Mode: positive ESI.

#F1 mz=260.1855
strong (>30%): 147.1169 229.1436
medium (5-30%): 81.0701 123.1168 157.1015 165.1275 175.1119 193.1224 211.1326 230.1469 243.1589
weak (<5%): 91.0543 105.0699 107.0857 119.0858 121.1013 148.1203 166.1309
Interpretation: Likely formula C13H22O4 ([M+NH4]+, ion C13H26NO4+). RT = 265 s.
Annotated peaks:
81.0701 C6H9+
119.0858 C9H11+
123.1168 C9H15+
147.1169 C11H15+
157.1015 C12H13+
165.1275 C11H17O+ loss of C2H9NO3
175.1119 C12H15O+ loss of CH11NO3
193.1224 C12H17O2+ loss of CH9NO2
211.1326 C12H19O3+ loss of CH7NO
229.1436 C12H21O4+ loss of CH5N
243.1589 C13H23O4+ loss of NH3

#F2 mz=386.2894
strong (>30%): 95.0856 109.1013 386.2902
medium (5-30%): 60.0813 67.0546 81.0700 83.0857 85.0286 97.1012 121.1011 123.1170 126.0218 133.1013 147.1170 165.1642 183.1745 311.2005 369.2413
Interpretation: Ion formula C21H40NO5+; adduct and structure open. RT = 269 s.
Annotated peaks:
60.0813 C3H10N+
67.0546 C5H7+
81.0700 C6H9+
83.0857 C6H11+
85.0286 C4H5O2+
95.0856 C7H11+
97.1012 C7H13+
109.1013 C8H13+
123.1170 C9H15+
133.1013 C10H13+
147.1170 C11H15+
165.1642 C12H21+
183.1745 C12H23O+
386.2902 precursor

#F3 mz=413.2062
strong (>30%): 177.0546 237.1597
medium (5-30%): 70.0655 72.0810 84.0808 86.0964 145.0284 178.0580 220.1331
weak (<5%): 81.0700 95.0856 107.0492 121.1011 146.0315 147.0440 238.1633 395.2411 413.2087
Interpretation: Likely formula C23H28N2O5 ([M+H]+, ion C23H29N2O5+). Likely class: Cinnamic acids and derivatives. RT = 178 s.
Annotated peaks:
70.0655 C4H8N+
72.0810 C4H10N+
84.0808 C5H10N+
86.0964 C5H12N+
145.0284 C9H5O2+
147.0440 C9H7O2+
177.0546 C10H9O3+
220.1331 C13H18NO2+
237.1597 C13H21N2O2+
413.2087 precursor
Ranked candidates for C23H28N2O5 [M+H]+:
COc1cc(C=CC(=O)NCCCCNC(=O)CCc2ccc(O)cc2)ccc1O (in silico) (16%)
none of these (84%)

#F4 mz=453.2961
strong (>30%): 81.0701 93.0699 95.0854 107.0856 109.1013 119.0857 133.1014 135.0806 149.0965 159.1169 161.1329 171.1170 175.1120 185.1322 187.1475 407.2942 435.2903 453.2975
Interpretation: Ion formula C27H42NaO4+; adduct and structure open. Another ion of the same compound would help confirm this. RT = 256 s.
Annotated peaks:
81.0701 C6H9+
93.0699 C7H9+
95.0854 C7H11+
107.0856 C8H11+
109.1013 C8H13+
119.0857 C9H11+
133.1014 C10H13+
135.0806 C9H11O+
149.0965 C10H13O+
159.1169 C12H15+
161.1329 C12H17+
171.1170 C13H15+
175.1120 C12H15O+
185.1322 C14H17+
187.1475 C14H19+
407.2942 C26H40NaO2+ loss of CH2O2
435.2903 C27H40NaO3+ loss of H2O
453.2975 precursor

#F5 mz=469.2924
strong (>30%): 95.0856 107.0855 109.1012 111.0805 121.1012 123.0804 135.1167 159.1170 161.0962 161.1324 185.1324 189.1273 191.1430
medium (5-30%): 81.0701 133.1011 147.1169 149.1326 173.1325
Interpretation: Ion formula C29H41O5+; adduct and structure open. RT = 281 s.
Annotated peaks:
81.0701 C6H9+
95.0856 C7H11+
107.0855 C8H11+
109.1012 C8H13+
111.0805 C7H11O+
123.0804 C8H11O+
133.1011 C10H13+
135.1167 C10H15+
147.1169 C11H15+
149.1326 C11H17+
159.1170 C12H15+
161.0962 C11H13O+
161.1324 C12H17+
173.1325 C13H17+
185.1324 C14H17+
189.1273 C13H17O+
191.1430 C13H19O+

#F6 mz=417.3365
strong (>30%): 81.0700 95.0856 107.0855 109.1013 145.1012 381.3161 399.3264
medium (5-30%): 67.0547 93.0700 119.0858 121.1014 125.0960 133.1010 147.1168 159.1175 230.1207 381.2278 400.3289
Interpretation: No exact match. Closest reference: Deoxycholic acid, CC(CCC(=O)O)C1CCC2C3CCC4CC(O)CCC4(C)C3CC(O)C12C ([M+H-H2O]+ 375.2894), shifted by +42.0470 (+C3H6). Ion formula C27H45O3+. Treat the relationship as a lead only. RT = 231 s.
Annotated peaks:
67.0547 C5H7+
81.0700 C6H9+
93.0700 C7H9+
95.0856 C7H11+
107.0855 C8H11+
109.1013 C8H13+
119.0858 C9H11+
133.1010 C10H13+
145.1012 C11H13+
147.1168 C11H15+
159.1175 C12H15+
381.3161 C27H41O+ loss of 2 H2O
399.3264 C27H43O2+ loss of H2O

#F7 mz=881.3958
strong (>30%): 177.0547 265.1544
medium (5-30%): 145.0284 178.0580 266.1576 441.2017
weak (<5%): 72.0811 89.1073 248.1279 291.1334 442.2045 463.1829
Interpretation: Ion formula C48H57N4O12+; adduct and structure open. RT = 190 s.
Annotated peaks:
145.0284 C9H5O2+
177.0547 C10H9O3+
248.1279 C14H18NO3+
265.1544 C14H21N2O3+
291.1334 C15H19N2O4+
441.2017 C24H29N2O6+
Ranked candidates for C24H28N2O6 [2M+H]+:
Diferuloyl putrescine, COc1cc(C=CC(=O)NCCCCNC(=O)C=Cc2ccc(O)c(OC)c2)ccc1O (30%)
none of these (70%)

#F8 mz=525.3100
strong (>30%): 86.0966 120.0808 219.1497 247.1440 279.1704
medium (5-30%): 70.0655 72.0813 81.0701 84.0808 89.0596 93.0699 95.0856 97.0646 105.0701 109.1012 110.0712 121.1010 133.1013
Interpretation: Likely formula C29H40N4O5 ([M+H]+, ion C29H41N4O5+). RT = 200 s.
Annotated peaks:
70.0655 C4H8N+
72.0813 C4H10N+
81.0701 C6H9+
84.0808 C5H10N+
86.0966 C5H12N+
93.0699 C7H9+
95.0856 C7H11+
97.0646 C6H9O+
105.0701 C8H9+
109.1012 C8H13+
110.0712 C5H8N3+
120.0808 C8H10N+
133.1013 C10H13+
219.1497 C13H19N2O+
247.1440 C14H19N2O2+
279.1704 C15H23N2O3+

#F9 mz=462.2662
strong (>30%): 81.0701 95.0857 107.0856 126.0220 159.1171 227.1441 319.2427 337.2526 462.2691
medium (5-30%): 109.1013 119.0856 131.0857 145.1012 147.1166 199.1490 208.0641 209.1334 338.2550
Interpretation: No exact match. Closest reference: (((7a,12b)-7,12-dihydroxy-24-oxocholan-24-yl)amino)ethanesulfonic acid, CC(CCC(=O)NCCS(=O)(=O)O)C1CCC2C3C(O)CC4CCCCC4(C)C3CC(O)C12C ([M+H-2H2O]+ 464.2829), shifted by -2.0157 (-H2). That gives C26H40NO4S+. Treat the relationship as a lead only. RT = 213 s.
Annotated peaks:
81.0701 C6H9+
95.0857 C7H11+
107.0856 C8H11+
109.1013 C8H13+
119.0856 C9H11+
126.0220 C2H8NO3S+
131.0857 C10H11+
145.1012 C11H13+
147.1166 C11H15+
159.1171 C12H15+
199.1490 C15H19+
208.0641 C7H14NO4S+
209.1334 C16H17+
227.1441 C16H19O+
319.2427 C24H31+
337.2526 C24H33O+
462.2691 precursor

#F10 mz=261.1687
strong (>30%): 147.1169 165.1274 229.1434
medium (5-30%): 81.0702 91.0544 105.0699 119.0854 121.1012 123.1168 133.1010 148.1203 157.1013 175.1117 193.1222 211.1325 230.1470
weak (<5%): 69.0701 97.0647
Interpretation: Likely formula C13H24O5 ([M+H]+, ion C13H25O5+). RT = 211 s.
Annotated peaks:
69.0701 C5H9+
81.0702 C6H9+
91.0544 C7H7+
97.0647 C6H9O+
105.0699 C8H9+
119.0854 C9H11+
123.1168 C9H15+
133.1010 C10H13+
147.1169 C11H15+
157.1013 C12H13+
165.1274 C11H17O+ loss of C2H8O4
175.1117 C12H15O+ loss of CH10O4
193.1222 C12H17O2+ loss of CH8O3
211.1325 C12H19O3+ loss of CH6O2
229.1434 C12H21O4+ loss of CH4O
Ranked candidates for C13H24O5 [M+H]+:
COC(=O)CCCCCCCCC(O)CC(=O)O (in silico) (8%)
3-methoxydodecanedioic acid, COC(CCCCCCCCC(=O)O)CC(=O)O (4%)
none of these (88%)

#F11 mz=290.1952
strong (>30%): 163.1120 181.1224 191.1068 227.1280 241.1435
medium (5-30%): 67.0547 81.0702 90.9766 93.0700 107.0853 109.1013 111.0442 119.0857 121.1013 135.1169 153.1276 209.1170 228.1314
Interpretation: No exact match. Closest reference: 4-Oxododecanedioic acid, O=C(O)CCCCCCCC(=O)CCC(=O)O ([M+NH4]+ 262.1649), shifted by +28.0313 (+C2H4). So [M+NH4]+ of C14H24O5. Treat the relationship as a lead only. RT = 271 s.
Annotated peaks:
93.0700 C7H9+
107.0853 C8H11+
109.1013 C8H13+
111.0442 C6H7O2+
119.0857 C9H11+
135.1169 C10H15+
153.1276 C10H17O+
163.1120 C11H15O+
181.1224 C11H17O2+
191.1068 C12H15O2+ loss of C2H13NO3
209.1170 C12H17O3+ loss of C2H11NO2
227.1280 C12H19O4+ loss of C2H9NO

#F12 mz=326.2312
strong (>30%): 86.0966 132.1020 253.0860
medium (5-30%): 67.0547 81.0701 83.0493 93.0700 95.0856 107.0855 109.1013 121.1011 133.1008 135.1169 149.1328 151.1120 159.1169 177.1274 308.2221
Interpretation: Ion formula C18H32NO4+; adduct and structure open. Likely class: Carboxylic acids and derivatives. RT = 236 s.
Annotated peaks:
67.0547 C5H7+
81.0701 C6H9+
83.0493 C5H7O+
86.0966 C5H12N+
93.0700 C7H9+
95.0856 C7H11+
107.0855 C8H11+
109.1013 C8H13+
132.1020 C6H14NO2+
133.1008 C10H13+
135.1169 C10H15+
149.1328 C11H17+
151.1120 C10H15O+
159.1169 C12H15+
177.1274 C12H17O+
308.2221 C18H30NO3+ loss of H2O
Ranked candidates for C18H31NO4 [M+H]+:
N-<9,10-dihydrojasmonoyl>-(S)-isoleucine, CCCCCC1C(=O)CCC1CC(=O)NC(C(=O)O)C(C)CC (21%)
none of these (79%)

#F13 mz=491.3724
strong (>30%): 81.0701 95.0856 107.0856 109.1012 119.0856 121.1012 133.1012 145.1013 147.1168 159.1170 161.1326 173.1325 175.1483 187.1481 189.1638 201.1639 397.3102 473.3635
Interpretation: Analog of Protopanaxatriol (CC(C)=CCCC(C)(O)C1CCC2(C)C1C(O)CC1C3(C)CCC(O)C(C)(C)C3C(O)CC12C); mass difference +13.9793, +O -H2. Ion C30H51O5+, neutral C30H50O5. Treat the relationship as a lead only. RT = 262 s.
Annotated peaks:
81.0701 C6H9+
95.0856 C7H11+
107.0856 C8H11+
109.1012 C8H13+
119.0856 C9H11+
133.1012 C10H13+
145.1013 C11H13+
147.1168 C11H15+
159.1170 C12H15+
161.1326 C12H17+
173.1325 C13H17+
175.1483 C13H19+
187.1481 C14H19+
189.1638 C14H21+
473.3635 C30H49O4+ loss of H2O

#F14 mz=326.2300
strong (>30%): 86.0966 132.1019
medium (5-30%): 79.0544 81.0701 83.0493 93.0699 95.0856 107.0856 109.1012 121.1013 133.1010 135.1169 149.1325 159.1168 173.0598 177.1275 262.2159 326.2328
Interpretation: Ion formula C18H32NO4+; adduct and structure open. Likely class: Carboxylic acids and derivatives. RT = 214 s.
Annotated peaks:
79.0544 C6H7+
81.0701 C6H9+
83.0493 C5H7O+
86.0966 C5H12N+
93.0699 C7H9+
95.0856 C7H11+
107.0856 C8H11+
109.1012 C8H13+
132.1019 C6H14NO2+
133.1010 C10H13+
135.1169 C10H15+
149.1325 C11H17+
159.1168 C12H15+
173.0598 C11H9O2+
177.1275 C12H17O+
262.2159 C17H28NO+ loss of CH2O2 + H2O
326.2328 precursor
Ranked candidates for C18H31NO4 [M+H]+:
N-<9,10-dihydrojasmonoyl>-(S)-isoleucine, CCCCCC1C(=O)CCC1CC(=O)NC(C(=O)O)C(C)CC (21%)
none of these (79%)

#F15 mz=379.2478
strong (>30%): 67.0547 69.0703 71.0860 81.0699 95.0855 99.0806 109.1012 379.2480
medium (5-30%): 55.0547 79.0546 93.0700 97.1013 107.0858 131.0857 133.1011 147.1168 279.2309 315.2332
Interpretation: Precursor ion composition C22H35O5+; no structure assigned. RT = 269 s.
Annotated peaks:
55.0547 C4H7+
67.0547 C5H7+
69.0703 C5H9+
71.0860 C5H11+
79.0546 C6H7+
81.0699 C6H9+
93.0700 C7H9+
95.0855 C7H11+
97.1013 C7H13+
99.0806 C6H11O+
107.0858 C8H11+
109.1012 C8H13+
131.0857 C10H11+
133.1011 C10H13+
147.1168 C11H15+
279.2309 C18H31O2+
315.2332 C21H31O2+ loss of CH2O2 + H2O
379.2480 precursor

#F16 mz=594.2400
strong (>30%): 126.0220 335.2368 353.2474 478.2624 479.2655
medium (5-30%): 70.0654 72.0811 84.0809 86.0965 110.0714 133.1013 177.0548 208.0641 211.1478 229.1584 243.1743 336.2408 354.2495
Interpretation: Likely formula C26H43NO10S2 ([M+H]+, ion C26H44NO10S2+). Likely class: Steroids and steroid derivatives. RT = 173 s.
Annotated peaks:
70.0654 C4H8N+
72.0811 C4H10N+
84.0809 C5H10N+
86.0965 C5H12N+
126.0220 C2H8NO3S+
133.1013 C10H13+
177.0548 C10H9O3+
208.0641 C7H14NO4S+
211.1478 C16H19+
229.1584 C16H21O+
243.1743 C17H23O+
335.2368 C24H31O+
353.2474 C24H33O2+
Ranked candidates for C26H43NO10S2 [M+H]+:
CC(CCC(=O)NCCS(=O)(=O)O)C1CCC2C3C(OS(=O)(=O)O)CC4CC(=O)CCC4(C)C3CC(O)C12C (in silico) (8%)
CC(CCC(=O)NCCS(=O)(=O)O)C1CCC2C3C(O)C=C4CC(OS(=O)(=O)O)CCC4(C)C3CC(O)C12C (7%)
CC(CCC(=O)NCCS(=O)(=O)O)C1CCC2C3C(O)CC4CC(=O)CCC4(C)C3CC(OS(=O)(=O)O)C12C (in silico) (6%)
none of these (79%)

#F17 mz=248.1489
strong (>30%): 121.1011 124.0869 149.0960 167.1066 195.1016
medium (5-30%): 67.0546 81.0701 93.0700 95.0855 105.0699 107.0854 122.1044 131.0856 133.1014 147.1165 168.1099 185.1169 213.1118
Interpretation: Likely formula C11H18O5 ([M+NH4]+, ion C11H22NO5+). RT = 179 s.
Annotated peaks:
67.0546 C5H7+
81.0701 C6H9+
93.0700 C7H9+
95.0855 C7H11+
105.0699 C8H9+
107.0854 C8H11+
131.0856 C10H11+
133.1014 C10H13+
149.0960 C10H13O+ loss of CH9NO4
167.1066 C10H15O2+ loss of CH7NO3
185.1169 C10H17O3+ loss of CH5NO2
195.1016 C11H15O3+ loss of 2 H2O + NH3
213.1118 C11H17O4+ loss of H2O + NH3

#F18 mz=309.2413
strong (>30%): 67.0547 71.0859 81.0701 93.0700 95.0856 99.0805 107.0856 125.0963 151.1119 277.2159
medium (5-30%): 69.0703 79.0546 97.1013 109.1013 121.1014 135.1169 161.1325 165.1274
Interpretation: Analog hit: FA 18:3;O | [M+H]+ | delta +14.0157 | +CH2. That gives C19H32O3 ([M+H]+). Reads as one more CH2 (methylated form or homolog). The link is tentative. RT = 270 s.
Annotated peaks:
67.0547 C5H7+
69.0703 C5H9+
71.0859 C5H11+
79.0546 C6H7+
81.0701 C6H9+
93.0700 C7H9+
95.0856 C7H11+
97.1013 C7H13+
99.0805 C6H11O+
107.0856 C8H11+
109.1013 C8H13+
125.0963 C8H13O+
135.1169 C10H15+
151.1119 C10H15O+
161.1325 C12H17+
165.1274 C11H17O+
277.2159 C18H29O2+ loss of CH4O

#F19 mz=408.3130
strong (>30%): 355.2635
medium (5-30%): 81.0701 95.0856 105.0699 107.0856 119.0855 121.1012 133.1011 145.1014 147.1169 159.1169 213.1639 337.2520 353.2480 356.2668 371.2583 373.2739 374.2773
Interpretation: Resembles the [M+NH4]+ spectrum of ChenoDeoxyCholic acid (CC(CCC(=O)O)C1CCC2C3C(O)CC4CC(O)CCC4(C)C3CCC12C, m/z 410.3265); the precursor differs by -H2. Ion C24H42NO4+, neutral C24H38O4. The scaffold is a hypothesis. RT = 224 s.
Annotated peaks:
81.0701 C6H9+
95.0856 C7H11+
105.0699 C8H9+
107.0856 C8H11+
119.0855 C9H11+
133.1011 C10H13+
145.1014 C11H13+
147.1169 C11H15+
159.1169 C12H15+
213.1639 C16H21+
337.2520 C24H33O+ loss of H9NO3
355.2635 C24H35O2+ loss of 2 H2O + NH3
373.2739 C24H37O3+ loss of H2O + NH3

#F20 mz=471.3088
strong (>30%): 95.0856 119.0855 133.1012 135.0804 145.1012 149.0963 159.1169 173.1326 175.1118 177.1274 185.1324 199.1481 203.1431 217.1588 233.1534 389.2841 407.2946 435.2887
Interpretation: Likely formula C29H42O5 ([M+H]+, ion C29H43O5+). RT = 257 s.
Annotated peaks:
95.0856 C7H11+
119.0855 C9H11+
133.1012 C10H13+
135.0804 C9H11O+
145.1012 C11H13+
149.0963 C10H13O+
159.1169 C12H15+
173.1326 C13H17+
175.1118 C12H15O+
177.1274 C12H17O+
185.1324 C14H17+
199.1481 C15H19+
203.1431 C14H19O+
217.1588 C15H21O+
233.1534 C15H21O2+
389.2841 C28H37O+ loss of CH6O4
407.2946 C28H39O2+ loss of CH2O2 + H2O
435.2887 C29H39O3+ loss of 2 H2O

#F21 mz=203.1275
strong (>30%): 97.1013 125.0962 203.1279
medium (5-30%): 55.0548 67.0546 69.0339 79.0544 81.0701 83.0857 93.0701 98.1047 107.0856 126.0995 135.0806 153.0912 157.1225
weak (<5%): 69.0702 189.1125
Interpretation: Ion formula C10H19O4+; adduct and structure open. RT = 212 s.
Annotated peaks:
55.0548 C4H7+
67.0546 C5H7+
69.0339 C4H5O+
79.0544 C6H7+
81.0701 C6H9+
83.0857 C6H11+
93.0701 C7H9+
97.1013 C7H13+
107.0856 C8H11+ loss of C2H8O4
125.0962 C8H13O+ loss of C2H6O3
135.0806 C9H11O+ loss of CH8O3
153.0912 C9H13O2+ loss of CH6O2
157.1225 C9H17O2+ loss of CH2O2
203.1279 precursor

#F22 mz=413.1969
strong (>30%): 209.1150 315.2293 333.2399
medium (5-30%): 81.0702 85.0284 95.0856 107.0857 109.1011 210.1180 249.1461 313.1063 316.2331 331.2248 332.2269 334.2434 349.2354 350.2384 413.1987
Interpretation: Likely formula C19H34O6S ([M+Na]+, ion C19H34NaO6S+). RT = 274 s.
Annotated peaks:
81.0702 C6H9+
85.0284 C4H5O2+
95.0856 C7H11+
107.0857 C8H11+
109.1011 C8H13+
209.1150 C10H18NaO3+
249.1461 C13H22NaO3+
313.1063 C13H22NaO5S+
315.2293 C19H32NaO2+ loss of H2O4S
331.2248 C19H32NaO3+ loss of H2O3S
333.2399 C19H34NaO3+ loss of SO3
349.2354 C19H34NaO4+ loss of O2S
413.1987 precursor

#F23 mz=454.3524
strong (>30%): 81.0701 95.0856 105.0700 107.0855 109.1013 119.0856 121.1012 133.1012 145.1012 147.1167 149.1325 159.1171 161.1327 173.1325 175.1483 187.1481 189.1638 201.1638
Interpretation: Ion formula C26H48NO5+; adduct and structure open. RT = 261 s.
Annotated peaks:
81.0701 C6H9+
95.0856 C7H11+
105.0700 C8H9+
107.0855 C8H11+
109.1013 C8H13+
119.0856 C9H11+
133.1012 C10H13+
145.1012 C11H13+
147.1167 C11H15+
149.1325 C11H17+
159.1171 C12H15+
161.1327 C12H17+
173.1325 C13H17+
175.1483 C13H19+
187.1481 C14H19+
189.1638 C14H21+
201.1638 C15H21+

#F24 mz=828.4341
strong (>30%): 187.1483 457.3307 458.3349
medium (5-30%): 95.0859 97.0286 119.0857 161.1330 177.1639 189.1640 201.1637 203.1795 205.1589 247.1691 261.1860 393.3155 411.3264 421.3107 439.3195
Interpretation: Likely formula C41H62O16 ([M+NH4]+, ion C41H66NO16+). RT = 254 s.
Annotated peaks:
95.0859 C7H11+
97.0286 C5H5O2+
119.0857 C9H11+
161.1330 C12H17+
177.1639 C13H21+
187.1483 C14H19+
189.1640 C14H21+
201.1637 C15H21+
203.1795 C15H23+
205.1589 C14H21O+
247.1691 C16H23O2+
261.1860 C17H25O2+
393.3155 C28H41O+
411.3264 C28H43O2+
421.3107 C29H41O2+
439.3195 C29H43O3+
457.3307 C29H45O4+

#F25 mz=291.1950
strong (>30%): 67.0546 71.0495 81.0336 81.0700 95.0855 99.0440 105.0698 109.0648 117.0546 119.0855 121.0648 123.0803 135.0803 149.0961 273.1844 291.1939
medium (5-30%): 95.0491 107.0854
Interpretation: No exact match. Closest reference: FA 18:3;O2 ([M+H-H2O]+ 293.2111), shifted by -2.0157 (-H2). Ion formula C18H27O3+. The formula is firmer than the structure. RT = 174 s.
Annotated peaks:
67.0546 C5H7+
71.0495 C4H7O+
81.0336 C5H5O+
81.0700 C6H9+
95.0491 C6H7O+
95.0855 C7H11+
105.0698 C8H9+
107.0854 C8H11+
109.0648 C7H9O+
119.0855 C9H11+
121.0648 C8H9O+
123.0803 C8H11O+
135.0803 C9H11O+
149.0961 C10H13O+
273.1844 C18H25O2+ loss of H2O
291.1939 precursor

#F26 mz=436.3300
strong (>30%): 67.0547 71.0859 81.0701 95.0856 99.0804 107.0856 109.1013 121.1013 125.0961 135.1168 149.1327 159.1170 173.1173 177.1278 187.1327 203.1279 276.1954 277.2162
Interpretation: Ion formula C22H46NO7+; adduct and structure open. RT = 262 s.
Annotated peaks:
67.0547 C5H7+
71.0859 C5H11+
81.0701 C6H9+
95.0856 C7H11+
99.0804 C6H11O+
107.0856 C8H11+
109.1013 C8H13+
125.0961 C8H13O+
135.1168 C10H15+
149.1327 C11H17+
159.1170 C12H15+
173.1173 C9H17O3+
177.1278 C12H17O+
187.1327 C10H19O3+
203.1279 C10H19O4+

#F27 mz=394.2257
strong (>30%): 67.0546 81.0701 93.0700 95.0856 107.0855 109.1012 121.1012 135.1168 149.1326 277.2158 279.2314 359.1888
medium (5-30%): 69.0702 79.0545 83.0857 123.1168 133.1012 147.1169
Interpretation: Likely formula C18H32O6S ([M+NH4]+, ion C18H36NO6S+). RT = 237 s.
Annotated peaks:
67.0546 C5H7+
69.0702 C5H9+
79.0545 C6H7+
81.0701 C6H9+
83.0857 C6H11+
93.0700 C7H9+
95.0856 C7H11+
107.0855 C8H11+
109.1012 C8H13+
123.1168 C9H15+
133.1012 C10H13+
135.1168 C10H15+
147.1169 C11H15+
149.1326 C11H17+
359.1888 C18H31O5S+ loss of H2O + NH3

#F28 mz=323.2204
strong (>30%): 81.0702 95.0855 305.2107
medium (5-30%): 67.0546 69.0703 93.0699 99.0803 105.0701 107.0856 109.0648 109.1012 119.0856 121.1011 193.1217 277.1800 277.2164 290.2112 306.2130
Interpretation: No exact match. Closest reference: FA 18:2;O3 ([M+H-2H2O]+ 293.2111), shifted by +30.0106 (+CH2O). Ion formula C19H31O4+. The scaffold is a hypothesis. RT = 233 s.
Annotated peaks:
67.0546 C5H7+
69.0703 C5H9+
81.0702 C6H9+
93.0699 C7H9+
95.0855 C7H11+
99.0803 C6H11O+
105.0701 C8H9+
107.0856 C8H11+
109.0648 C7H9O+
109.1012 C8H13+
119.0856 C9H11+
193.1217 C12H17O2+
277.2164 C18H29O2+ loss of CH2O2
305.2107 C19H29O3+ loss of H2O

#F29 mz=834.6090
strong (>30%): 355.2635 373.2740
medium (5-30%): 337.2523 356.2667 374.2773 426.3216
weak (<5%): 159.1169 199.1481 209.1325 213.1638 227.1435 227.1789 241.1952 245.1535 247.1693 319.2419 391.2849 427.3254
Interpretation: Ion formula C48H84NO10+; adduct and structure open. RT = 260 s.
Annotated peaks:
245.1535 C16H21O2+
337.2523 C24H33O+
355.2635 C24H35O2+
373.2740 C24H37O3+
391.2849 C24H39O4+
426.3216 C24H44NO5+

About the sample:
Sample origin: Mus musculus
Acquired on: Q Exactive
Preparation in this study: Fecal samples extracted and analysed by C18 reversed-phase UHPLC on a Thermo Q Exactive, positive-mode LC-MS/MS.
Material: feces
Strain: C57BL/6N
Time: before sleep disruption
Medium: regular chow diet
Method: C18 RP UHPLC, Q Exactive, positive mode
Treatment: sleep disruption
Latitude and longitude as deposited: 42.06 N, 87.67 W
Project: ONR MouseStudy
Repository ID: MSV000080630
